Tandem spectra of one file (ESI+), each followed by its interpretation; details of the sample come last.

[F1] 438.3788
{89.060, 100} {133.086, 68} {71.086, 52}[C5H11+] {57.070, 50}[C4H9+] {239.149, 40}[C10H23O6+] {85.101, 37}[C6H13+] {421.352, 24}[C23H49O6+] {177.112, 12} {422.356, 7} {151.097, 5}[C6H15O4+]
{134.089, 5} {240.152, 5} {69.070, 4}[C5H9+] {99.117, 4} {90.063, 4} {111.117, 4} {195.123, 4} {83.086, 3} {72.089, 2} {97.101, 2}
{113.133, 2} {86.105, 2}
Call: C23H52NO6+; most likely C23H48O6 as [M+NH4]+. No structure assigned. Likely class: Organooxygen compounds. RT = 361 s.
Chance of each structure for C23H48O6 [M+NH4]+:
- 0.30 2-[2-[2-[2-(2-tridecoxyethoxy)ethoxy]ethoxy]ethoxy]ethanol, CCCCCCCCCCCCCOCCOCCOCCOCCOCCO
- 0.70 other

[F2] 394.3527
{89.060, 100} {71.086, 75}[C5H11+] {195.123, 70}[C8H19O5+] {57.070, 70}[C4H9+] {85.101, 51}[C6H13+] {133.086, 47} {377.326, 39}[C21H45O5+] {378.330, 11} {177.112, 11} {151.097, 8}[C6H15O4+]
{196.126, 7} {107.070, 6}[C4H11O3+] {99.117, 4} {69.070, 3} {90.063, 3} {86.105, 3} {58.074, 3} {72.089, 3} {134.089, 3} {111.117, 2}
{97.101, 2}
Call: C21H48NO5+; most likely C21H44O5 as [M+NH4]+. No structure assigned. Likely class: Organooxygen compounds. RT = 362 s.
Chance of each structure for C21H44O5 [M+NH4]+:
- 0.30 2-[2-[2-(2-tridecoxyethoxy)ethoxy]ethoxy]ethanol, CCCCCCCCCCCCCOCCOCCOCCOCCO
- 0.05 2-[2-[2-[2-(11-methyldodecoxy)ethoxy]ethoxy]ethoxy]ethanol, CC(C)CCCCCCCCCCOCCOCCOCCOCCO
- 0.65 other

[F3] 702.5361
{89.060, 100}[C4H9O2+] {133.086, 52}[C6H13O3+] {57.070, 39}[C4H9+] {71.086, 35}[C5H11+] {85.101, 24}[C6H13+] {87.044, 12}[C4H7O2+] {177.112, 11}[C8H17O4+] {73.065, 8}[C4H9O+] {117.091, 7}[C6H13O2+] {90.063, 4}
{69.070, 3} {134.090, 3} {131.071, 3} {99.117, 3} {83.086, 2} {97.101, 2} {111.117, 2} {221.138, 2}
Call: C35H76NO12+; most likely C35H72O12 as [M+NH4]+. No structure assigned. RT = 362 s.
Chance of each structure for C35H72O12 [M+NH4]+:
- 0.30 CCCCCCCCCCCCCOCCOCCOCCOCCOCCOCCOCCOCCOCCOCCOCCO
- 0.08 CC(C)CCCCCCCCCCOCCOCCOCCOCCOCCOCCOCCOCCOCCOCCOCCO
- 0.62 other

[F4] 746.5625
{89.060, 100}[C4H9O2+] {133.086, 51}[C6H13O3+] {57.070, 38}[C4H9+] {71.086, 34}[C5H11+] {85.101, 20}[C6H13+] {87.044, 12}[C4H7O2+] {177.112, 12}[C8H17O4+] {117.091, 8}[C6H13O2+] {73.065, 7}[C4H9O+] {90.063, 4}
{131.071, 4} {69.070, 3} {134.089, 3} {99.117, 3} {221.139, 3} {72.089, 2} {113.133, 2}
Call: C37H80NO13+; most likely C37H76O13 as [M+NH4]+. No structure assigned. RT = 362 s.
Chance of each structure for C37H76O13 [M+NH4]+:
- 0.30 CCCCCCCCCCCCCOCCOCCOCCOCCOCCOCCOCCOCCOCCOCCOCCOCCO
- 0.06 CC(C)CCCCCCCCCCOCCOCCOCCOCCOCCOCCOCCOCCOCCOCCOCCOCCO
- 0.64 other

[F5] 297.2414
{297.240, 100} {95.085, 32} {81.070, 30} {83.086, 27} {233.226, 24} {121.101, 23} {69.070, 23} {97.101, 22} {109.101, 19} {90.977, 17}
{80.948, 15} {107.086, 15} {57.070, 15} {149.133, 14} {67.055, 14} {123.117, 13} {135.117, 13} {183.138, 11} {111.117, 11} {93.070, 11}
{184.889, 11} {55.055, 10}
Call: No confident match or formula. RT = 363 s

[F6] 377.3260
{89.060, 100} {57.070, 83}[C4H9+] {71.086, 74}[C5H11+] {85.101, 46}[C6H13+] {133.086, 43} {195.123, 37}[C8H19O5+] {151.096, 12}[C6H15O4+] {90.977, 8} {177.112, 6} {69.070, 6}[C5H9+]
{377.326, 5}[C21H45O5+ (precursor)] {106.951, 5} {86.105, 5} {58.074, 5} {90.063, 4} {107.071, 4} {134.090, 3} {72.089, 3} {87.044, 3} {333.299, 2}
Call: Ion formula C21H45O5+; adduct and structure open. RT = 363 s

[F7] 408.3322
{163.096, 100}[C7H15O4+] {71.086, 82}[C5H11+] {103.039, 82}[C4H7O3+] {57.070, 68}[C4H9+] {87.044, 54}[C4H7O2+] {85.101, 52}[C6H13+] {209.102, 49}[C8H17O6+] {59.050, 37}[C3H7O+] {89.060, 29} {103.075, 25}[C5H11O2+]
{191.092, 24}[C8H15O5+] {77.060, 20}[C3H9O2+] {147.102, 16}[C7H15O3+] {133.086, 13} {69.070, 10}[C5H9+] {391.306, 9}[C21H43O6+] {91.889, 8} {107.070, 7}[C4H11O3+] {97.101, 6}[C7H13+] {125.133, 6}[C9H17+]
{97.065, 6}[C6H9O+] {376.309, 6}
Call: C21H46NO6+; most likely C21H42O6 as [M+NH4]+. No structure assigned. Likely class: Carboxylic acids and derivatives. RT = 365 s.
Chance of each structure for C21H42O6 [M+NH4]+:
- 0.30 2-[2-[2-(2-tridecoxyethoxy)ethoxy]ethoxy]acetic acid, CCCCCCCCCCCCCOCCOCCOCCOCC(=O)O
- 0.70 other

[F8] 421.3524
{89.060, 100} {71.086, 56}[C5H11+] {57.070, 56}[C4H9+] {133.086, 42} {85.101, 36}[C6H13+] {90.977, 24} {80.948, 16} {239.148, 14}[C10H23O6+] {158.964, 12} {377.326, 12}
{177.113, 10} {195.123, 9}[C8H19O5+] {226.952, 9} {82.945, 8} {216.923, 8} {99.044, 6} {218.920, 5} {113.133, 5}[C8H17+] {69.070, 5}[C5H9+] {151.097, 4}[C6H15O4+]
{73.065, 4}[C4H9O+] {107.070, 3}
Call: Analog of Laureth-5 (CCCCCCCCCCCCOCCOCCOCCOCCOCCO); mass difference +14.0157, +CH2. Likely C23H48O6, observed as [M+H]+. The scaffold is a hypothesis. RT = 365 s

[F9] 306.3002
{71.086, 100}[C5H11+] {57.070, 97}[C4H9+] {85.101, 67}[C6H13+] {107.070, 51}[C4H11O3+] {89.060, 29} {90.977, 20} {289.274, 14}[C17H37O3+] {99.117, 6}[C7H15+] {58.074, 5} {72.089, 5}
{290.277, 4} {86.105, 4} {113.133, 3} {127.148, 2} {171.138, 2} {108.074, 2} {69.070, 2}
Call: C17H40NO3+; most likely C17H36O3 as [M+NH4]+. No structure assigned. RT = 366 s.
Chance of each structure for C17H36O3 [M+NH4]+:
- 0.16 2-(2-tridecoxyethoxy)ethanol, CCCCCCCCCCCCCOCCOCCO
- 0.84 other

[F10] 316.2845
{299.258, 100}[C18H35O3+] {71.086, 51}[C5H11+] {97.101, 49}[C7H13+] {141.128, 49} {57.070, 45}[C4H9+] {81.070, 44}[C6H9+] {69.070, 43}[C5H9+] {83.086, 42}[C6H11+] {263.237, 34}[C18H31O+] {123.117, 34}[C9H15+]
{95.086, 31}[C7H11+] {300.261, 28} {245.226, 25}[C18H29+] {67.055, 24}[C5H7+] {109.101, 24}[C8H13+] {111.117, 21}[C8H15+] {107.085, 17}[C8H11+] {281.248, 16}[C18H33O2+] {147.117, 12}[C11H15+] {55.055, 12}[C4H7+]
{121.101, 11}[C9H13+] {253.253, 11}[C17H33O+]
Call: Level 3: related to the [M+NH4]+ ion of Neodihydroprotolichesterinic acid, CC1C(=O)OC(CCCCCCCCCC(C)(C)C)C1C(=O)O, with -CO (-27.9949 Da). So [M+NH4]+ of C18H34O3. Treat the relationship as a lead only. RT = 366 s

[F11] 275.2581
{89.060, 100} {107.070, 75}[C4H11O3+] {57.070, 66}[C4H9+] {71.086, 58}[C5H11+] {85.101, 31}[C6H13+] {59.050, 10}[C3H7O+] {157.049, 7} {91.888, 5} {106.086, 4} {124.087, 4}
{113.060, 4} {72.089, 3} {180.999, 3} {58.074, 3} {149.096, 3} {65.006, 3}
Call: Ion formula C16H35O3+; adduct and structure open. RT = 367 s

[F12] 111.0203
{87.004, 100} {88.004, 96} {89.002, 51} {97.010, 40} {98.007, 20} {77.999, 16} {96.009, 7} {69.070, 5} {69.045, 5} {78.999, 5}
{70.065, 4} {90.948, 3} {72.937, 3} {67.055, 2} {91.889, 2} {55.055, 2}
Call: Unknown. RT = 368 s

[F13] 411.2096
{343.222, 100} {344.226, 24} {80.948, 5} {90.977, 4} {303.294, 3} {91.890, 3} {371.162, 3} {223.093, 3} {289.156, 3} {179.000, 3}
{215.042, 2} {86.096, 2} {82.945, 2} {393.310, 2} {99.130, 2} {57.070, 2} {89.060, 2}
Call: No annotation. RT = 368 s

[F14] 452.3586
{103.039, 100}[C4H7O3+] {89.060, 59}[C4H9O2+] {57.070, 58}[C4H9+] {71.086, 56}[C5H11+] {133.086, 47}[C6H13O3+] {385.178, 44} {103.075, 43}[C5H11O2+] {85.101, 42}[C6H13+] {59.050, 29}[C3H7O+] {87.044, 25}[C4H7O2+]
{131.071, 24}[C6H11O3+] {207.123, 23}[C9H19O5+] {121.086, 21}[C5H13O3+] {253.128, 19}[C10H21O7+] {147.065, 11}[C6H11O4+] {235.118, 9}[C10H19O6+] {386.182, 8} {69.070, 7}[C5H9+] {91.889, 6} {239.149, 6}[C10H23O6+]
{151.097, 5}[C6H15O4+] {177.112, 5}[C8H17O4+]
Call: C23H50NO7+; most likely C23H46O7 as [M+NH4]+. No structure assigned. RT = 371 s.
Chance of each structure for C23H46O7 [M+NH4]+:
- 0.30 CCCCCCCCCCCCCOCCOCCOCCOCCOCC(=O)O
- 0.18 CCCCCCCCCCCCCOC(=O)COCCOCCOCCOCCO
- 0.52 other

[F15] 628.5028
{89.060, 100}[C4H9O2+] {133.086, 63}[C6H13O3+] {103.039, 44}[C4H7O3+] {71.086, 39}[C5H11+] {85.101, 36}[C6H13+] {57.070, 35}[C4H9+] {87.044, 16}[C4H7O2+] {117.091, 9}[C6H13O2+] {177.112, 9}[C8H17O4+] {91.888, 9}
{131.070, 6}[C6H11O3+] {90.063, 6} {73.065, 5}[C4H9O+] {55.055, 5}[C4H7+] {134.090, 5} {127.149, 5}[C9H19+] {72.089, 4} {207.124, 4}[C9H19O5+] {231.129, 4} {83.086, 4}[C6H11+]
{256.939, 4} {289.101, 4}
Call: C32H70NO10+; most likely C32H66O10 as [M+NH4]+. No structure assigned. Likely class: Organooxygen compounds. RT = 371 s.
Chance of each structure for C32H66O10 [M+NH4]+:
- 0.50 CCCCCCCCCCCCCCOCCOCCOCCOCCOCCOCCOCCOCCOCCO
- 0.50 other

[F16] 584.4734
{89.060, 100}[C4H9O2+] {71.086, 58}[C5H11+] {57.070, 58}[C4H9+] {133.086, 50}[C6H13O3+] {103.039, 40}[C4H7O3+] {85.101, 33}[C6H13+] {177.113, 11}[C8H17O4+] {87.044, 11}[C4H7O2+] {103.075, 7}[C5H11O2+] {69.070, 6}[C5H9+]
{117.091, 5}[C6H13O2+] {131.071, 5}[C6H11O3+] {134.090, 4} {508.371, 4} {147.065, 3} {83.086, 3} {324.762, 3} {86.105, 3} {59.050, 3} {99.117, 3}
{252.193, 3} {175.097, 3}
Call: C30H66NO9+; most likely C30H62O9 as [M+NH4]+. No structure assigned. RT = 371 s.
Chance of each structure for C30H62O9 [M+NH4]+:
- 0.50 CCCCCCCCCCCCCCOCCOCCOCCOCCOCCOCCOCCOCCO
- 0.50 other

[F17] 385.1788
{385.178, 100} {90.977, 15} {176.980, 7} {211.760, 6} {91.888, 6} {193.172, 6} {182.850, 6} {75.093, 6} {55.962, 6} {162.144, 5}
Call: No confident match or formula. RT = 372 s

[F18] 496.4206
{89.060, 100} {133.086, 54} {71.086, 49}[C5H11+] {103.039, 41}[C4H7O3+] {57.070, 41}[C4H9+] {85.101, 26}[C6H13+] {177.112, 16} {87.044, 13}[C4H7O2+] {283.175, 12}[C12H27O7+] {297.154, 9}
{59.050, 8}[C3H7O+] {103.075, 6}[C5H11O2+] {91.889, 6} {69.070, 5}[C5H9+] {175.097, 5}[C8H15O4+] {239.148, 5}[C10H23O6+] {147.066, 4} {134.089, 3} {251.149, 3} {195.123, 3}
{409.265, 3} {83.086, 3}
Call: C26H58NO7+; most likely C26H54O7 as [M+NH4]+. No structure assigned. RT = 374 s.
Chance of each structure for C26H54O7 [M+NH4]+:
- 0.48 3,6,9,12,15,18-Hexaoxadotriacontan-1-ol, CCCCCCCCCCCCCCOCCOCCOCCOCCOCCOCCO
- 0.52 other

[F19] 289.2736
{57.070, 100}[C4H9+] {71.086, 84}[C5H11+] {85.101, 60}[C6H13+] {89.060, 53} {107.070, 44}[C4H11O3+] {90.977, 25} {169.086, 17} {220.934, 9} {91.890, 7} {226.181, 7}
{95.086, 6}[C7H11+] {86.105, 6} {127.076, 6} {99.044, 5} {97.065, 5}[C6H9O+] {227.128, 5} {123.081, 5} {139.112, 5}[C9H15O+] {91.888, 5} {101.060, 4}[C5H9O2+]
{181.795, 4} {263.993, 4}
Call: C17H37O3+; most likely C17H36O3 as [M+H]+. No structure assigned. RT = 375 s.
Chance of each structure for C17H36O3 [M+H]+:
- 0.27 2-(2-tridecoxyethoxy)ethanol, CCCCCCCCCCCCCOCCOCCO
- 0.73 other

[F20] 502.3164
{133.101, 100}[C10H13+] {149.096, 25}[C10H13O+] {171.102, 18}[C9H15O3+] {189.112, 16}[C9H17O4+] {134.105, 11} {153.091, 9}[C9H13O2+] {111.081, 8} {85.065, 7}[C5H9O+] {91.054, 5}[C7H7+] {57.070, 5}
{127.076, 5} {109.065, 4}[C7H9O+] {69.070, 3} {81.070, 3} {150.100, 3} {147.081, 3}[C10H11O+] {85.029, 3} {69.034, 3} {93.070, 2} {79.054, 2}[C6H7+]
Call: C29H40O6, [M+NH4]+: CCCc1ccc(C2OC(C(O)CO)C3OC(c4ccc(CCC)cc4)OC(CCC)C3O2)cc1 or an isomer (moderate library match). RT = 377 s

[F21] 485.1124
{485.113, 100}[C23H21F3N2NaO3S+ (precursor)] {133.101, 98}[C10H13+] {134.105, 11} {91.054, 10}[C7H7+] {149.096, 9}[C10H13O+] {105.070, 7}[C8H9+] {64.978, 7} {89.060, 6} {91.889, 4} {57.070, 4}[C4H9+]
{53.901, 4} {301.059, 4} {171.102, 4} {147.081, 3} {300.176, 2} {139.880, 2} {127.051, 2} {126.126, 2}
Call: Ion formula C23H21F3N2NaO3S+; adduct and structure open. Another ion of the same compound would help confirm this. RT = 383 s

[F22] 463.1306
{299.062, 100} {223.064, 81} {225.043, 72} {91.057, 27}[C4H11S+] {167.056, 26} {300.062, 25} {149.045, 21} {73.047, 19} {281.051, 18} {227.022, 16}
{285.010, 14} {355.070, 13}[C19H10F3N2O2+] {224.063, 12} {226.042, 10} {301.058, 8} {283.031, 8} {297.082, 6}[C20H10FN2+] {356.070, 5} {282.051, 4} {227.039, 4}
{359.028, 3} {268.978, 3}
Call: C23H25F3N2O5S, [M+H-2H2O]+, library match (level 2). SMILES CC1CN(c2ccc(OC(F)(F)F)cc2)CC(C)N1S(=O)(=O)c1cccc2c1CC(C(=O)O)C2 A positional isomer or stereoisomer could give the same spectrum. RT = 383 s

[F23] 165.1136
{124.087, 100}[C6H10N3+] {120.081, 60} {165.114, 23}[C8H13N4+ (precursor)] {83.061, 22}[C4H7N2+] {84.960, 18} {148.087, 18}[C8H10N3+] {107.060, 16}[C6H7N2+] {125.071, 14} {59.061, 8}[C2H7N2+] {149.071, 5}
{102.970, 4} {125.083, 3} {115.964, 3} {125.091, 3} {123.080, 2} {62.982, 2} {109.065, 2} {124.039, 2} {80.948, 2}
Call: Ion formula C8H13N4+; adduct and structure open. RT = 385 s

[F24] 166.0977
{124.087, 100}[C6H10N3+] {120.081, 49} {166.098, 39}[C8H12N3O+ (precursor)] {84.960, 20} {83.060, 13}[C4H7N2+] {148.087, 13}[C8H10N3+] {125.071, 12}[C6H9N2O+] {107.061, 11}[C6H7N2+] {125.082, 10} {59.061, 8}[C2H7N2+]
{125.091, 6} {102.971, 5} {121.085, 5} {109.076, 4}[C6H9N2+] {152.062, 4} {84.045, 3} {149.071, 3} {150.103, 3} {107.049, 2} {108.064, 2}
{115.964, 2} {125.973, 2}
Call: C8H12N3O+; most likely C8H11N3O as [M+H]+. No structure assigned. RT = 390 s.
Chance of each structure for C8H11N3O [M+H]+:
- 0.10 N-(4,6-dimethylpyrimidin-2-yl)acetamide, CC(=O)Nc1nc(C)cc(C)n1
- 0.90 other

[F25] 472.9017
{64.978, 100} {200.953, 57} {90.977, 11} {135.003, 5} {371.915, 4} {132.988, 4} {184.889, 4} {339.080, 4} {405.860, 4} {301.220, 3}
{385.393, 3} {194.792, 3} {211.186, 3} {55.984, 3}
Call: No annotation. RT = 410 s

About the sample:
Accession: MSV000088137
